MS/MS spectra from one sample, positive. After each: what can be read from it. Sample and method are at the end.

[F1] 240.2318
55.0549:14[C4H7+] 57.0706:10[C4H9+] 60.0451:27[C2H6NO+] 69.0705:42[C5H9+] 83.0860:26[C6H11+] 85.1016:9[C6H13+] 97.1015:26[C7H13+] 111.1170:23[C8H15+] 198.2213:45[C13H28N+ (C2H2O lost)] 240.2317:100[C15H30NO+ (precursor)]
Interpretation: The ion is C15H30NO+. RT 500 s.

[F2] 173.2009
58.0658:8[C3H8N+] 59.0611:6[C2H7N2+] 72.0814:7[C4H10N+] 86.0969:8[C5H12N+ (C5H13N lost)] 100.1124:100[C6H14N+ (C4H11N lost)] 101.1158:10 128.1433:55[C8H18N+ (C2H7N lost)] 131.0815:21 155.0633:28 173.2010:6[C10H25N2+ (precursor)]
Interpretation: Ion C10H25N2+, likely [M+H]+ of C10H24N2; structure open. Class: Organonitrogen compounds. RT 496 s.

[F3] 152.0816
88.0046:61 89.0023:31 97.0098:35 98.0076:18 100.0141:18 110.0714:13[C5H8N3+ (C2H2O lost)] 111.0204:17 115.9642:26 124.0869:100[C6H10N3+ (CO lost)] 152.0816:77[C7H10N3O+ (precursor)]
Interpretation: The ion is C7H10N3O+. RT 495 s.
Chance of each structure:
1-Methyl-L-histidine, Cn1cnc(CC(N)C(=O)O)c1 as [M+H-H2O]+, p=28%
N-Methylhistidine, CNC(Cc1cnc[nH]1)C(=O)O as [M+H-H2O]+, p=8%
3-methylhistidine, C[n+]1c[nH]cc1CC(N)C(=O)O as [M+H-H2O]+, p=4%
something else, p=60%

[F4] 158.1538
57.0705:8[C4H9+] 72.0814:5[C4H10N+ (C5H10O lost)] 86.0969:4[C5H12N+ (C4H8O lost)] 87.0557:5 90.9769:5 100.0759:6[C5H10NO+ (C4H10 lost)] 100.1124:4[C6H14N+ (C3H6O lost)] 102.0916:33[C5H12NO+ (C4H8 lost)] 112.1122:7[C7H14N+ (C2H6O lost)] 158.1538:100[C9H20NO+ (precursor)]
Interpretation: The ion is C9H20NO+. RT 493 s.

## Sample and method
Sample origin: Homo sapiens
MS platform: Q Exactive
Material: blood plasma
Title: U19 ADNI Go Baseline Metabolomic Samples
